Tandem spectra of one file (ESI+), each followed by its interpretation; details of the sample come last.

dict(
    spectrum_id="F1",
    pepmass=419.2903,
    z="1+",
    ms2=[(419.2900, 21, "C24H39N2O4+ precursor"), (401.2794, 37, "C24H37N2O3+ (H2O lost)"), (342.2428, 16, "C22H32NO2+ (C2H7NO2 lost)"), (245.1902, 16, "C17H25O+ (C7H14N2O3 lost)"), (185.1326, 15, "C14H17+"), (175.0753, 16, "C11H11O2+"), (163.0752, 14, "C10H11O2+"), (129.1019, 30, "C6H13N2O+"), (112.0757, 63, "C6H10NO+"), (109.1013, 17, "C8H13+"), (95.0855, 16, "C7H11+"), (81.0700, 27, "C6H9+"), (70.0654, 100, "C4H8N+"), (67.0545, 20, "C5H7+")]
)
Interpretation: Level 4: C24H39N2O4+. RT 5.1 min.

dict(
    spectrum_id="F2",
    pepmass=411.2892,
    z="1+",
    ms2=[(411.2870, 100, "C27H39O3+ precursor"), (189.1637, 25, "C14H21+"), (147.1169, 14, "C11H15+"), (145.1013, 14, "C11H13+"), (135.1166, 25, "C10H15+"), (133.1009, 28, "C10H13+"), (123.1166, 16, "C9H15+"), (121.1013, 27, "C9H13+"), (119.0853, 26, "C9H11+"), (109.1011, 48, "C8H13+"), (107.0853, 33, "C8H11+"), (95.0856, 61, "C7H11+"), (93.0700, 27, "C7H9+"), (81.0698, 35, "C6H9+")]
)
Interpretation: Ion formula C27H39O3+; adduct and structure open. May be an in-source fragment. RT 5.1 min.

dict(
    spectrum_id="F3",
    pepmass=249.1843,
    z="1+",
    ms2=[(249.1845, 69, "C16H25O2+ precursor"), (230.1993, 12), (189.1634, 11, "C14H21+ (C2H4O2 lost)"), (185.0821, 9), (135.1165, 20, "C10H15+ (C6H10O2 lost)"), (133.1013, 9, "C10H13+ (C6H12O2 lost)"), (123.0440, 100, "C7H7O2+ (C9H18 lost)"), (121.1006, 14, "C9H13+ (C7H12O2 lost)"), (119.0850, 9, "C9H11+ (C7H14O2 lost)"), (109.1011, 12, "C8H13+ (C8H12O2 lost)"), (105.0698, 9, "C8H9+ (C8H16O2 lost)"), (95.0854, 30, "C7H11+ (C9H14O2 lost)"), (93.0697, 23, "C7H9+ (C9H16O2 lost)"), (81.0701, 23, "C6H9+ (C10H16O2 lost)")]
)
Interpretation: Ion formula C16H25O2+; adduct and structure open. RT 5.1 min.

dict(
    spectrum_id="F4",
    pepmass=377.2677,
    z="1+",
    ms2=[(360.2625, 11), (359.2582, 100, "C23H35O3+ (H2O lost)"), (359.2211, 6), (341.2471, 19, "C23H33O2+ (2 H2O lost)"), (323.2364, 37, "C23H31O+ (3 H2O lost)"), (305.2262, 10, "C23H29+ (H8O4 lost)"), (241.1584, 16), (215.1435, 10, "C15H19O+ (C8H18O3 lost)"), (119.0856, 9, "C9H11+"), (109.1011, 6, "C8H13+"), (107.0856, 5, "C8H11+"), (95.0856, 16, "C7H11+"), (93.0699, 5, "C7H9+"), (81.0698, 10, "C6H9+")]
)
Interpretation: Ion formula C23H37O4+; adduct and structure open. RT 5.1 min.

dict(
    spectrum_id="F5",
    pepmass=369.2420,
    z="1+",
    ms2=[(369.2421, 100, "C24H33O3+ precursor"), (351.2317, 19, "C24H31O2+ (H2O lost)"), (333.2222, 10, "C24H29O+ (2 H2O lost)"), (323.2363, 26, "C23H31O+ (CH2O2 lost)"), (311.2008, 13, "C21H27O2+ (C3H6O lost)"), (209.1320, 11, "C16H17+ (C8H16O3 lost)"), (197.1322, 13, "C15H17+ (C9H16O3 lost)"), (183.1164, 13, "C14H15+ (C10H18O3 lost)"), (173.0962, 13, "C12H13O+ (C12H20O2 lost)"), (155.0855, 17, "C12H11+"), (145.1013, 15, "C11H13+"), (107.0855, 13, "C8H11+"), (97.0649, 12, "C6H9O+"), (95.0855, 12, "C7H11+")]
)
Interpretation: Ion formula C24H33O3+; adduct and structure open. RT 5.1 min.

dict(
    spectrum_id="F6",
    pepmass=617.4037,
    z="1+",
    ms2=[(203.1792, 87, "C15H23+"), (201.1639, 53, "C15H21+"), (189.1637, 56, "C14H21+"), (175.1477, 48, "C13H19+"), (161.1325, 66, "C12H17+"), (159.0285, 52, "C6H7O5+"), (147.1165, 56, "C11H15+"), (135.1169, 57, "C10H15+"), (121.1009, 63, "C9H13+"), (119.0855, 56, "C9H11+"), (109.1013, 100, "C8H13+"), (107.0853, 49, "C8H11+"), (95.0854, 99, "C7H11+"), (81.0698, 59, "C6H9+")]
)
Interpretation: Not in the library, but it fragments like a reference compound (CC(=O)OCC1(C)C(OC(C)=O)CCC2(C)CC3CCC4C(=CC(=O)C5C(C)(C)C(OC(C)=O)CCC45C)CC3(C)CC21) offset by +18.0106 = +H2O. Ion formula C36H57O8+. Suggests water added: a hydrated form, or a less dehydrated ion of the same compound. Treat the relationship as a lead only. RT 5.1 min.

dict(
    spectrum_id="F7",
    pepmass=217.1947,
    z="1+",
    ms2=[(217.1951, 100, "C16H25+ precursor"), (175.1477, 15, "C13H19+ (C3H6 lost)"), (161.1324, 39, "C12H17+ (C4H8 lost)"), (147.1166, 23, "C11H15+ (C5H10 lost)"), (135.1168, 11, "C10H15+ (C6H10 lost)"), (133.1011, 18, "C10H13+ (C6H12 lost)"), (123.1168, 16, "C9H15+ (C7H10 lost)"), (121.1011, 20, "C9H13+ (C7H12 lost)"), (119.0853, 18, "C9H11+ (C7H14 lost)"), (109.1011, 31, "C8H13+ (C8H12 lost)"), (107.0855, 23, "C8H11+ (C8H14 lost)"), (105.0699, 16, "C8H9+ (C8H16 lost)"), (95.0855, 33, "C7H11+ (C9H14 lost)"), (81.0700, 17, "C6H9+ (C10H16 lost)")]
)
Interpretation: Ion formula C16H25+; adduct and structure open. RT 5.1 min.

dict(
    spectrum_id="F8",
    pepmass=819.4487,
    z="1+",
    ms2=[(819.4457, 13, "C42H68NaO14+ precursor"), (379.0869, 4, "C14H19O12+"), (362.0792, 6), (361.0740, 100, "C12H18NaO11+"), (343.0628, 46, "C12H16NaO10+"), (299.0730, 57, "C11H16NaO8+"), (281.0620, 38), (269.0634, 66, "C10H14NaO7+"), (203.0525, 7, "C6H12NaO6+"), (199.0205, 6, "C6H8NaO6+"), (185.0420, 38, "C6H10NaO5+"), (181.0110, 12, "C6H6NaO5+"), (137.0208, 19, "C5H6NaO3+"), (119.0104, 19, "C5H4NaO2+")]
)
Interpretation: Ion C42H68NaO14+, likely [M+Na]+ of C42H68O14; structure open. RT 5.1 min.
Structure candidates for C42H68O14 [M+Na]+, most likely first: Soyasaponin III, CC1(C)CC(O)C2(C)CCC3(C)C(=CCC4C5(C)CCC(OC6OC(C(=O)O)C(O)C(O)C6OC6OC(CO)C(O)C(O)C6O)C(C)(CO)C5CCC43C)C2C1: 0.47 | CC1(C)CCC2(CO)C(O)CC3(C)C(=CCC4C5(C)CCC(OC6OC(C(=O)O)C(O)C(O)C6OC6OC(CO)C(O)C(O)C6O)C(C)(C)C5CCC43C)C2C1: 0.05 | CC1(C)CCC2(C(=O)O)CCC3(C)C(CCC4C5(C)CCCC(C)(OC6OC(C(=O)O)C(O)C(O)C6OC6OC(CO)C(O)C(O)C6O)C5CCC43C)C2(C)C1: 0.04 | something else: 0.44

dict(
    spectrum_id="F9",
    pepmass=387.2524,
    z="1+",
    ms2=[(387.2520, 25, "C24H35O4+ precursor"), (370.2463, 14), (369.2422, 100, "C24H33O3+ (H2O lost)"), (351.2318, 14, "C24H31O2+ (2 H2O lost)"), (311.2000, 36, "C21H27O2+ (C3H8O2 lost)"), (210.1403, 12, "C16H18+•"), (197.1322, 11, "C15H17+ (C9H18O4 lost)"), (183.1169, 18, "C14H15+"), (173.0962, 22, "C12H13O+"), (155.0854, 23, "C12H11+"), (109.1012, 31, "C8H13+"), (95.0855, 39, "C7H11+"), (83.0856, 12, "C6H11+"), (81.0700, 13, "C6H9+")]
)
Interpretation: Ion formula C24H35O4+; adduct and structure open. RT 5.1 min.

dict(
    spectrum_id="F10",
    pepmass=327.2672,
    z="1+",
    ms2=[(327.2678, 82, "C23H35O+ precursor"), (309.2568, 36, "C23H33+ (H2O lost)"), (215.1795, 100, "C16H23+ (C7H12O lost)"), (201.1635, 15, "C15H21+ (C8H14O lost)"), (199.1476, 9, "C15H19+ (C8H16O lost)"), (161.1324, 18, "C12H17+ (C11H18O lost)"), (159.1168, 9, "C12H15+ (C11H20O lost)"), (149.1324, 13, "C11H17+ (C12H18O lost)"), (147.1168, 16, "C11H15+ (C12H20O lost)"), (145.1010, 9, "C11H13+ (C12H22O lost)"), (121.1009, 9, "C9H13+"), (107.0854, 17, "C8H11+"), (105.0698, 8, "C8H9+"), (95.0854, 10, "C7H11+")]
)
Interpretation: Ion formula C23H35O+; adduct and structure open. RT 5.1 min.
Structure candidates for C23H34O [M+H]+, most likely first: C=C1C=CCC23CCC4C(CCC5CC(O)CCC54C)C2CCC13: 0.07 | C#CC(C)C1CCC2C3CC=C4CC(O)CCC4(C)C3CCC12C: 0.06 | CC1CC(O)CC2CCC3=C4CCC5CCCCC5C4=CCC3C12: 0.03 | something else: 0.84

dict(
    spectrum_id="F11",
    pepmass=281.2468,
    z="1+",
    ms2=[(281.2501, 31, "C18H33O2+ precursor"), (263.2365, 30, "C18H31O+ (H2O lost)"), (149.1321, 35, "C11H17+ (C7H16O2 lost)"), (135.1167, 43, "C10H15+ (C8H18O2 lost)"), (121.1011, 58, "C9H13+ (C9H20O2 lost)"), (109.1011, 53, "C8H13+ (C10H20O2 lost)"), (97.1011, 63, "C7H13+ (C11H20O2 lost)"), (95.0855, 96, "C7H11+ (C11H22O2 lost)"), (93.0699, 32, "C7H9+ (C11H24O2 lost)"), (83.0856, 79, "C6H11+ (C12H22O2 lost)"), (81.0700, 100, "C6H9+"), (69.0702, 89, "C5H9+"), (67.0546, 57, "C5H7+"), (55.0547, 35, "C4H7+")]
)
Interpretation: Ion formula C18H33O2+; adduct and structure open. RT 5.1 min.

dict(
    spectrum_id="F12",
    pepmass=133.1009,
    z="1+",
    ms2=[(133.1011, 100, "C10H13+ precursor"), (131.0856, 7), (118.0775, 2), (106.0732, 2), (105.0699, 71, "C8H9+ (C2H4 lost)"), (98.0072, 2), (92.0575, 2), (91.0542, 44, "C7H7+ (C3H6 lost)"), (89.0019, 6), (86.0964, 4), (79.0545, 2)]
)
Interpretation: Ion formula C10H13+; adduct and structure open. RT 5.1 min.

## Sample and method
Sample origin: Homo sapiens
Mass spectrometer: Q Exactive
Preparation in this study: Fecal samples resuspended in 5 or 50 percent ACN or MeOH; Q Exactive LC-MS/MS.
Material: feces
Extract: 5% acetonitrile
Project: Fecal characterization test dataset
Accession: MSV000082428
